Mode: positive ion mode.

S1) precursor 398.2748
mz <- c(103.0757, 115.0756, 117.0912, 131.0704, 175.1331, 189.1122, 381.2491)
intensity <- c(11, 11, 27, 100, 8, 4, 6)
assignment <- c("C5H11O2+", "C6H11O2+", "C6H13O2+", "C6H11O3+", "C9H19O3+", NA, "C18H37O8+ (loss of NH3)")
-> Likely formula C18H36O8 ([M+NH4]+, ion C18H40NO8+). RT 6.3 min.
Structure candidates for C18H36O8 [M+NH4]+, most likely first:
CC(O)COC(C)COC(C)COC(C)COC(C)COC(C)C(=O)O (in silico): 14%
CC(O)COC(C)COC(C)COC(C)C(=O)OC(C)COC(C)CO: 5%
not listed: 81%

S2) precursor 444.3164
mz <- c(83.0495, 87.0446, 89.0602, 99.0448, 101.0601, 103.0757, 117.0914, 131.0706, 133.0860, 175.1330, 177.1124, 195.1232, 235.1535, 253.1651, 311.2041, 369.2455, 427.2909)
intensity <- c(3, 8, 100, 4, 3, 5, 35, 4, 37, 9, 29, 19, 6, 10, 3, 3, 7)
assignment <- c(NA, "C4H7O2+", "C4H9O2+", NA, NA, "C5H11O2+", "C6H13O2+", "C6H11O3+", "C6H13O3+", "C9H19O3+", "C8H17O4+", "C8H19O5+", NA, "C11H25O6+", NA, NA, "C20H43O9+ (loss of NH3)")
-> Likely formula C20H42O9 ([M+NH4]+, ion C20H46NO9+). Likely class: Organooxygen compounds. RT 5.5 min.
Structure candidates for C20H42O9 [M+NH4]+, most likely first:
CC(O)COC(C)COC(C)COC(C)COCCOCCOCCOCCO (in silico): 12%
CC(CO)OCC(C)OCC(C)OCC(C)OCCOCCOCCOCCO (in silico): 9%
not listed: 79%

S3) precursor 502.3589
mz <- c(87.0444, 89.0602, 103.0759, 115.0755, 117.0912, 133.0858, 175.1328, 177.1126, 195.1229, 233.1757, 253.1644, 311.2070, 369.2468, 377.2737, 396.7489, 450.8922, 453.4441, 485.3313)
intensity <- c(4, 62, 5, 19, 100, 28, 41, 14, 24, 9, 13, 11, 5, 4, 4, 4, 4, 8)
assignment <- c("C4H7O2+", "C4H9O2+", "C5H11O2+", "C6H11O2+", "C6H13O2+", "C6H13O3+", "C9H19O3+", "C8H17O4+", "C8H19O5+", "C12H25O4+", "C11H25O6+", "C14H31O7+", NA, NA, NA, NA, NA, NA)
-> Likely formula C23H48O10 ([M+NH4]+, ion C23H52NO10+). Likely class: Organooxygen compounds. RT 6.1 min.
Structure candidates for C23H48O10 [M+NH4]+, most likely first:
CC(CO)OCC(C)OCC(C)OCC(C)OCC(C)OCCOCCOCCOCCO (in silico): 13%
not listed: 87%

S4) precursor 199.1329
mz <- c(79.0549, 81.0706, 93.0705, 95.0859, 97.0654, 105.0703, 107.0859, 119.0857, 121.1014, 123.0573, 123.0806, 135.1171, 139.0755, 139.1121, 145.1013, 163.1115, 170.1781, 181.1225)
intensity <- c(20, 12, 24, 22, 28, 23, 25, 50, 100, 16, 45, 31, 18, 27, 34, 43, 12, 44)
assignment <- c("C6H7+", "C6H9+", "C7H9+", "C7H11+", "C6H9O+", "C8H9+ (loss of C3H10O3)", "C8H11+ (loss of C3H8O3)", "C9H11+ (loss of C2H8O3)", "C9H13+ (loss of C2H6O3)", NA, "C8H11O+ (loss of C3H8O2)", "C10H15+ (loss of CH2O2 + H2O)", "C8H11O2+ (loss of C3H8O)", "C9H15O+ (loss of C2H4O2)", "C11H13+ (loss of 3 H2O)", "C11H15O+ (loss of 2 H2O)", NA, "C11H17O2+ (loss of H2O)")
-> Likely formula C11H18O3 ([M+H]+, ion C11H19O3+). RT 6.0 min.

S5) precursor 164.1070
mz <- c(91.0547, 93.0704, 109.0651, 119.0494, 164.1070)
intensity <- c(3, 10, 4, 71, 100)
assignment <- c("C7H7+ (loss of C3H7NO)", "C7H9+ (loss of C3H5NO)", "C7H9O+ (loss of C3H5N)", "C8H7O+ (loss of C2H7N)", "C10H14NO+ (precursor)")
-> Composition C10H14NO+; not identified further. RT 5.8 min.

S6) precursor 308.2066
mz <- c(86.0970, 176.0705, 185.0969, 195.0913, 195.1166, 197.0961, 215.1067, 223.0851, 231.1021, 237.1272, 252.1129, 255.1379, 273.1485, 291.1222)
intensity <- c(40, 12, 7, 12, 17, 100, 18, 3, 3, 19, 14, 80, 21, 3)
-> Not annotated. RT 6.6 min.

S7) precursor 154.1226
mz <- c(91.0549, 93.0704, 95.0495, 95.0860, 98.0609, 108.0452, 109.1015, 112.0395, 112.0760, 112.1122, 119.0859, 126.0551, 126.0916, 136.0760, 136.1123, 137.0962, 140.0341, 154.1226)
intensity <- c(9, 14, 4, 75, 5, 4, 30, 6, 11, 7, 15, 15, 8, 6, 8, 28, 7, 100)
assignment <- c("C7H7+ (loss of C2H9NO)", "C7H9+ (loss of C2H7NO)", "C6H7O+ (loss of C3H9N)", "C7H11+ (loss of C2H5NO)", "C5H8NO+ (loss of C4H8)", NA, "C8H13+ (loss of CH3NO)", NA, "C6H10NO+ (loss of C3H6)", "C7H14N+ (loss of C2H2O)", "C9H11+ (loss of H2O + NH3)", NA, "C7H12NO+ (loss of C2H4)", NA, "C9H14N+ (loss of H2O)", "C9H13O+ (loss of NH3)", NA, "C9H16NO+ (precursor)")
-> Composition C9H16NO+; not identified further. RT 5.8 min.

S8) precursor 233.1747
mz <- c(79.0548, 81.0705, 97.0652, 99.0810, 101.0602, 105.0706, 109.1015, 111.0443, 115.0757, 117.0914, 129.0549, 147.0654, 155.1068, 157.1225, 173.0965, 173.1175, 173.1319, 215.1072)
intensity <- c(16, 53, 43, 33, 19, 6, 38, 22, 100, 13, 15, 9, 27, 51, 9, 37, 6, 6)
assignment <- c("C6H7+", "C6H9+", "C6H9O+", "C6H11O+", "C5H9O2+", "C8H9+", "C8H13+", "C6H7O2+", "C6H11O2+", "C6H13O2+", NA, "C6H11O4+ (loss of C6H14)", "C9H15O2+ (loss of C3H10O2)", "C9H17O2+ (loss of C3H8O2)", NA, "C9H17O3+ (loss of C3H8O)", NA, NA)
-> Composition C12H25O4+; not identified further. RT 6.2 min.

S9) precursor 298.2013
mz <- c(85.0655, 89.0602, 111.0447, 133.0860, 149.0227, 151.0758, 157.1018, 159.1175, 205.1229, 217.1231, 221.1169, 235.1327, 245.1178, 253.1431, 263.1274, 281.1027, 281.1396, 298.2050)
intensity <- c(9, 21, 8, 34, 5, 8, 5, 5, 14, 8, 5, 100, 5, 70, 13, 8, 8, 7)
assignment <- c("C5H9O+", NA, "C6H7O2+", NA, "C8H5O3+", "C9H11O2+", "C12H13+", "C12H15+", "C13H17O2+ (loss of C3H11NO2)", "C14H17O2+ (loss of C2H11NO2)", "C13H17O3+ (loss of C3H11NO)", "C14H19O3+ (loss of C2H9NO)", NA, "C14H21O4+ (loss of C2H7N)", NA, NA, NA, "C16H28NO4+ (precursor)")
-> Likely formula C16H24O4 ([M+NH4]+, ion C16H28NO4+). RT 6.0 min.

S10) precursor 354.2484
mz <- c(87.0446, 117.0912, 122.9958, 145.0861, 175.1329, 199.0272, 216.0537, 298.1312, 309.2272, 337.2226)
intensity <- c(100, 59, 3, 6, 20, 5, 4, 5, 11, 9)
assignment <- c("C4H7O2+", "C6H13O2+", NA, "C7H13O3+", "C9H19O3+", NA, NA, NA, "C15H33O6+ (loss of CH3NO)", "C16H33O7+ (loss of NH3)")
-> Likely formula C16H32O7 ([M+NH4]+, ion C16H36NO7+). RT 6.8 min.
Structure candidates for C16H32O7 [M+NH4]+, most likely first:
CC(O)COC(C)COC(C)COC(C)COC(C)COC=O (in silico): 8%
O=COCCCOCCCOCCCOCCCOCCCO (in silico): 6%
not listed: 86%

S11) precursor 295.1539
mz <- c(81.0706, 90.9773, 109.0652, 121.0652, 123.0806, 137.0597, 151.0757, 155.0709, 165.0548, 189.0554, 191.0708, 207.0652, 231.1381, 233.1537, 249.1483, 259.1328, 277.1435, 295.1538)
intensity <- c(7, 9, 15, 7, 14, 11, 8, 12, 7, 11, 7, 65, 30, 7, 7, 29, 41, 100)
assignment <- c("C6H9+", NA, "C7H9O+", "C8H9O+", "C8H11O+", "C8H9O2+", "C9H11O2+", "C8H11O3+", "C9H9O3+", NA, "C11H11O3+", "C11H11O4+ (loss of C5H12O)", "C15H19O2+ (loss of CH2O2 + H2O)", "C15H21O2+ (loss of CH2O3)", "C15H21O3+ (loss of CH2O2)", "C16H19O3+ (loss of 2 H2O)", "C16H21O4+ (loss of H2O)", "C16H23O5+ (precursor)")
-> Likely formula C16H22O5 ([M+H]+, ion C16H23O5+). RT 6.0 min.

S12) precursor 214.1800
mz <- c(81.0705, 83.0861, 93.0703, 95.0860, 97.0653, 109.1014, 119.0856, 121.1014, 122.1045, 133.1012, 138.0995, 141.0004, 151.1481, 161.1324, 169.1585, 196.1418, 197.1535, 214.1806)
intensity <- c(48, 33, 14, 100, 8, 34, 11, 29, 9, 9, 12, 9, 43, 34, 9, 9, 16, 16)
assignment <- c("C6H9+", "C6H11+", "C7H9+", "C7H11+", "C6H9O+", "C8H13+", "C9H11+ (loss of C3H13NO2)", "C9H13+ (loss of C3H11NO2)", NA, "C10H13+ (loss of C2H11NO2)", NA, NA, "C11H19+ (loss of CH5NO2)", "C12H17+ (loss of 2 H2O + NH3)", "C11H21O+ (loss of CH3NO)", NA, "C12H21O2+ (loss of NH3)", "C12H24NO2+ (precursor)")
-> Composition C12H24NO2+; not identified further. RT 6.8 min.

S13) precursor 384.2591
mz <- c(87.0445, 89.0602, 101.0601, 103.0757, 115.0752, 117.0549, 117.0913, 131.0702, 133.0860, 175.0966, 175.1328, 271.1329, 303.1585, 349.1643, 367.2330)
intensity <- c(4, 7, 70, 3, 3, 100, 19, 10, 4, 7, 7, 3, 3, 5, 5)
assignment <- c("C4H7O2+", "C4H9O2+", "C5H9O2+", NA, NA, "C5H9O3+", "C6H13O2+", "C6H11O3+", "C6H13O3+", "C8H15O4+", "C9H19O3+", NA, NA, NA, "C17H35O8+ (loss of NH3)")
-> Likely formula C17H34O8 ([M+NH4]+, ion C17H38NO8+). Likely class: Carboxylic acids and derivatives. RT 5.9 min.

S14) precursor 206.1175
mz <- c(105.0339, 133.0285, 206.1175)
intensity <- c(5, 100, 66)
assignment <- c("C7H5O+", "C8H5O2+ (loss of C4H11N)", "C12H16NO2+ (precursor)")
-> Composition C12H16NO2+; not identified further. RT 5.9 min.

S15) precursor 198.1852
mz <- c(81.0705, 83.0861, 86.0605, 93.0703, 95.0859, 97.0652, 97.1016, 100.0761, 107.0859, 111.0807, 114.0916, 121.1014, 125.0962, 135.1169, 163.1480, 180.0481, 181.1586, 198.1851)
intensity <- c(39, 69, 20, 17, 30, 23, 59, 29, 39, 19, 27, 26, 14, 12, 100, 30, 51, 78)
assignment <- c("C6H9+", "C6H11+", "C4H8NO+", "C7H9+", "C7H11+", "C6H9O+", "C7H13+", "C5H10NO+ (loss of C7H14)", "C8H11+ (loss of C4H13NO)", "C7H11O+ (loss of C5H13N)", "C6H12NO+ (loss of C6H12)", "C9H13+ (loss of C3H11NO)", "C8H13O+ (loss of C4H11N)", "C10H15+ (loss of C2H9NO)", "C12H19+ (loss of H2O + NH3)", NA, "C12H21O+ (loss of NH3)", "C12H24NO+ (precursor)")
-> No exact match. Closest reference: 3-hydroxylauric acid, CCCCCCCCCC(O)CC(=O)O ([M+H-H2O]+ 199.1693), shifted by -0.9840 (+HN -O). Ion formula C12H24NO+. Suggests O replaced by NH (such as acid to amide). The formula is firmer than the structure. RT 6.8 min.

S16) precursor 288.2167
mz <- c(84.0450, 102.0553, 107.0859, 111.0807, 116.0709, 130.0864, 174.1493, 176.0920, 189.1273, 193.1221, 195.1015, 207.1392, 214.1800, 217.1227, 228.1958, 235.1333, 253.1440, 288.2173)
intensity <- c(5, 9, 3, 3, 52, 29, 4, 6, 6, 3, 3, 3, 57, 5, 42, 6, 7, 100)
assignment <- c("C4H6NO+", "C4H8NO2+", "C8H11+", "C7H11O+", "C5H10NO2+", "C6H12NO2+", "C9H20NO2+", "C7H14NO4+", "C13H17O+ (loss of C2H13NO3)", "C12H17O2+ (loss of C3H13NO2)", NA, "C13H19O2+ (loss of C2H11NO2)", "C12H24NO2+ (loss of C3H6O2)", NA, "C13H26NO2+ (loss of C2H4O2)", NA, NA, "C15H30NO4+ (precursor)")
-> Composition C15H30NO4+; not identified further. RT 5.9 min.

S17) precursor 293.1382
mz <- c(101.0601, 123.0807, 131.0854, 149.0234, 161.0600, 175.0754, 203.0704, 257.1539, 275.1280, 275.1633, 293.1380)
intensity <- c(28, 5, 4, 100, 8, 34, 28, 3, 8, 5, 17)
assignment <- c("C5H9O2+", "C8H11O+", NA, "C8H5O3+", "C10H9O2+", "C11H11O2+", "C12H11O3+ (loss of C4H10O2)", NA, "C16H19O4+ (loss of H2O)", NA, "C16H21O5+ (precursor)")
-> Composition C16H21O5+; not identified further. RT 6.4 min.

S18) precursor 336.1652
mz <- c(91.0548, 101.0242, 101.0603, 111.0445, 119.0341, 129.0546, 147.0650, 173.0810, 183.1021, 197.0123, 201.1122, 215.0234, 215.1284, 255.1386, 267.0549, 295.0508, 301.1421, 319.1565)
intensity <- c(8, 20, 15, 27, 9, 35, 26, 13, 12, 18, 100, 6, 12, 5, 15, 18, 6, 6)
assignment <- c("C7H7+", "C4H5O3+", "C5H9O2+", "C6H7O2+", "C4H7O4+", "C6H9O3+", "C6H11O4+", "C8H13O4+", "C10H15O3+", NA, "C10H17O4+", NA, "C11H19O4+", NA, NA, NA, NA, NA)
-> Likely formula C14H22O8 ([M+NH4]+, ion C14H26NO8+). RT 5.7 min.

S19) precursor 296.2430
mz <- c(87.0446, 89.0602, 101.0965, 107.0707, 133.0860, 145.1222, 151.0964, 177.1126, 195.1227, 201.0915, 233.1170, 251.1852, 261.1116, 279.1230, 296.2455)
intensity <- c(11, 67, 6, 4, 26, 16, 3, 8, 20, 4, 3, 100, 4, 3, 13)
assignment <- c("C4H7O2+", "C4H9O2+", "C6H13O+", "C4H11O3+", "C6H13O3+", "C8H17O2+", NA, NA, "C8H19O5+", NA, NA, "C12H27O5+ (loss of C2H7N)", NA, NA, "C14H34NO5+ (precursor)")
-> Likely formula C14H30O5 ([M+NH4]+, ion C14H34NO5+). RT 5.6 min.
Structure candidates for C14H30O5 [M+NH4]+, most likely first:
1-[2-[2-[2-(2-ethoxyethoxy)ethoxy]ethoxy]ethoxy]butane, CCCCOCCOCCOCCOCCOCC: 36%
not listed: 64%

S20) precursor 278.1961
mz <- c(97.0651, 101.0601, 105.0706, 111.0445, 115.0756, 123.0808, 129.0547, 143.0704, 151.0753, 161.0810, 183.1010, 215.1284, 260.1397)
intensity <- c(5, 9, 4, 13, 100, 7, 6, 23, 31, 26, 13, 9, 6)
assignment <- c("C6H9O+", "C5H9O2+", NA, "C6H7O2+", "C6H11O2+", "C8H11O+", "C6H9O3+", "C7H11O3+", "C9H11O2+", "C7H13O4+", "C10H15O3+ (loss of C3H13NO2)", "C11H19O4+ (loss of C2H9NO)", NA)
-> Composition C13H28NO5+; not identified further. RT 5.6 min.

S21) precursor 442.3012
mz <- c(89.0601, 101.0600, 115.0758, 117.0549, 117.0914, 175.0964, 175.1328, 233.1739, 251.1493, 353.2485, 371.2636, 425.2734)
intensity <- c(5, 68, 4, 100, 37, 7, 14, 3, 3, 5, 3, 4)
assignment <- c("C4H9O2+", "C5H9O2+", "C6H11O2+", "C5H9O3+", "C6H13O2+", "C8H15O4+", "C9H19O3+", NA, NA, NA, NA, NA)
-> Likely formula C20H40O9 ([M+NH4]+, ion C20H44NO9+). RT 6.7 min.

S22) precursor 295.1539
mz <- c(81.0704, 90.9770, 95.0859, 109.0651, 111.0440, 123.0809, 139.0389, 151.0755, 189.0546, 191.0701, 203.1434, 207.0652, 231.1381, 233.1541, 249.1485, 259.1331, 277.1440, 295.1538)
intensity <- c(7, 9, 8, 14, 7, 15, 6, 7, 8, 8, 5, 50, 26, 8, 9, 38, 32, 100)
assignment <- c("C6H9+", NA, "C7H11+", "C7H9O+", "C6H7O2+", "C8H11O+", "C7H7O3+", "C9H11O2+", NA, "C11H11O3+", "C14H19O+ (loss of C2H4O4)", "C11H11O4+ (loss of C5H12O)", "C15H19O2+ (loss of CH2O2 + H2O)", "C15H21O2+ (loss of CH2O3)", "C15H21O3+ (loss of CH2O2)", "C16H19O3+ (loss of 2 H2O)", "C16H21O4+ (loss of H2O)", "C16H23O5+ (precursor)")
-> Likely formula C16H22O5 ([M+H]+, ion C16H23O5+). RT 6.6 min.

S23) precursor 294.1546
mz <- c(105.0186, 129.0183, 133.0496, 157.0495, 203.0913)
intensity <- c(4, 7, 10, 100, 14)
assignment <- c("C3H5O4+", "C5H5O4+", "C5H9O4+", "C7H9O4+", "C9H15O5+ (loss of C3H9NO2)")
-> [M+NH4]+ of Triethyl citrate (C12H20O7); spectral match. CCOC(=O)CC(O)(CC(=O)OCC)C(=O)OCC. RT 6.8 min.

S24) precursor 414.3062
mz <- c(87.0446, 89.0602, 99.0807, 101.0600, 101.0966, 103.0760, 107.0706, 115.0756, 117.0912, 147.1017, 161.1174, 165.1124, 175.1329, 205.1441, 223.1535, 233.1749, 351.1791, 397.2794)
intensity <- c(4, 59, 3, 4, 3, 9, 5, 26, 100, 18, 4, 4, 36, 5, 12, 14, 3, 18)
assignment <- c(NA, "C4H9O2+", NA, NA, NA, "C5H11O2+", "C4H11O3+", "C6H11O2+", "C6H13O2+", "C7H15O3+", "C8H17O3+", "C7H17O4+", "C9H19O3+", "C10H21O4+", "C10H23O5+", NA, NA, "C19H41O8+ (loss of NH3)")
-> Likely formula C19H40O8 ([M+NH4]+, ion C19H44NO8+). RT 5.8 min.
Structure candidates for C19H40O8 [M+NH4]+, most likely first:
CC(CO)OCC(C)OCC(C)OCC(C)OCC(C)OCCOCCO (in silico): 12%
COCC(O)COC(C)COC(C)COC(C)COC(C)COC(C)CO: 5%
OCCCOCCCOCCCOCCCOCCCOCCOCCO (in silico): 3%
not listed: 80%

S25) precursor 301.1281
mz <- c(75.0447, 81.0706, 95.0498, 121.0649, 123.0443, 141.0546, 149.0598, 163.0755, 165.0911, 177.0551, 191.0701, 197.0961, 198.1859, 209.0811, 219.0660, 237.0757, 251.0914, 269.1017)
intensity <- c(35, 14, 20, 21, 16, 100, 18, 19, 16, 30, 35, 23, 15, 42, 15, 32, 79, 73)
assignment <- c("C3H7O2+", "C6H9+", "C6H7O+", "C8H9O+", "C7H7O2+", "C7H9O3+", "C9H9O2+", "C10H11O2+", "C10H13O2+", NA, "C11H11O3+", NA, NA, "C11H13O4+ (loss of C3H8O3)", "C12H11O4+ (loss of C2H10O3)", "C12H13O5+ (loss of C2H8O2)", "C13H15O5+ (loss of CH6O2)", "C13H17O6+ (loss of CH4O)")
-> Likely formula C14H20O7 ([M+H]+, ion C14H21O7+). RT 6.3 min.

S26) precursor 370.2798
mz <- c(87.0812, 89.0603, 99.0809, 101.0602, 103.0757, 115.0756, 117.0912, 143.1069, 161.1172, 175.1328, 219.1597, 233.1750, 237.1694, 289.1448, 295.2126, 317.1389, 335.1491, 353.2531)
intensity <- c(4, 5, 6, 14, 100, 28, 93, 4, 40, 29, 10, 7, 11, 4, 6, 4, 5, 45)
assignment <- c("C5H11O+", "C4H9O2+", "C6H11O+", "C5H9O2+", "C5H11O2+", "C6H11O2+", "C6H13O2+", NA, "C8H17O3+", "C9H19O3+", NA, NA, "C11H25O5+", NA, "C14H31O6+ (loss of C3H9NO)", NA, NA, "C17H37O7+ (loss of NH3)")
-> Likely formula C17H36O7 ([M+NH4]+, ion C17H40NO7+). RT 5.6 min.
Structure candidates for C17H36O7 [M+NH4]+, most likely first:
CC(O)COC(C)COC(C)COC(C)COC(C)COCCO (in silico): 7%
OCCCOCCCOCCCOCCCOCCOCCCO (in silico): 3%
not listed: 90%

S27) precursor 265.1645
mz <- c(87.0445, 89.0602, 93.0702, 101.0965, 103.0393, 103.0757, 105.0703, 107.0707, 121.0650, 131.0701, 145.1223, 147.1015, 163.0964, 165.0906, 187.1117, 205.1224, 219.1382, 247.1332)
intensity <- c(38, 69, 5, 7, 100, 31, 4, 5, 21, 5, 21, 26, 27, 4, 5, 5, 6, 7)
assignment <- c("C4H7O2+", "C4H9O2+", "C7H9+", "C6H13O+", "C4H7O3+", "C5H11O2+", "C8H9+", "C4H11O3+", "C8H9O+", "C6H11O3+", "C8H17O2+", "C7H15O3+", "C7H15O4+", "C10H13O2+", NA, NA, NA, NA)
-> Likely formula C12H24O6 ([M+H]+, ion C12H25O6+). RT 5.9 min.
Structure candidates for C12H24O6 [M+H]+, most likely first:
2-[2-[2-(2-butoxyethoxy)ethoxy]ethoxy]acetic acid, CCCCOCCOCCOCCOCC(=O)O: 18%
not listed: 82%

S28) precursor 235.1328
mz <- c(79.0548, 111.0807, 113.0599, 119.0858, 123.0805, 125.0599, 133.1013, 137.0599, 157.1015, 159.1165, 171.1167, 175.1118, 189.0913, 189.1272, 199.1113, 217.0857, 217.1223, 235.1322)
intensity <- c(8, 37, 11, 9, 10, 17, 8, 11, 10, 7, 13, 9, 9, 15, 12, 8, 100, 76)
assignment <- c("C6H7+", "C7H11O+", "C6H9O2+", "C9H11+", "C8H11O+", "C7H9O2+", "C10H13+", "C8H9O2+ (loss of C6H10O)", "C12H13+ (loss of C2H6O3)", "C12H15+ (loss of C2H4O3)", "C13H15+ (loss of CH2O2 + H2O)", "C12H15O+ (loss of C2H4O2)", "C12H13O2+ (loss of C2H6O)", "C13H17O+ (loss of CH2O2)", "C14H15O+ (loss of 2 H2O)", NA, "C14H17O2+ (loss of H2O)", "C14H19O3+ (precursor)")
-> Composition C14H19O3+; not identified further. RT 6.1 min.

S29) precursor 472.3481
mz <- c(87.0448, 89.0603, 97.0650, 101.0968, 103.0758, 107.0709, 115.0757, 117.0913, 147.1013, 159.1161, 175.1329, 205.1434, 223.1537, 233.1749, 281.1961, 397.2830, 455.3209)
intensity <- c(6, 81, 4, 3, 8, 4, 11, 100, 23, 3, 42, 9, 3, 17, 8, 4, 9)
assignment <- c("C4H7O2+", "C4H9O2+", NA, NA, "C5H11O2+", "C4H11O3+", "C6H11O2+", "C6H13O2+", "C7H15O3+", NA, "C9H19O3+", "C10H21O4+", NA, "C12H25O4+", "C13H29O6+", NA, "C22H47O9+ (loss of NH3)")
-> Likely formula C22H46O9 ([M+NH4]+, ion C22H50NO9+). RT 6.6 min.
Structure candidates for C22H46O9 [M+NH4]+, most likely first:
CC(CO)OCC(C)OCC(C)OCC(C)OCC(C)OCC(C)OCCOCCO (in silico): 9%
COCC(O)COC(C)COC(C)COC(C)COC(C)COC(C)COC(C)CO: 4%
not listed: 87%

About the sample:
Mass spectrometer: Q Exactive
Method: C18 reverse phase, Q Exactive
Run type: blank
Title: DOM samples from Aruba 2019
Tags: dissolved organic matter
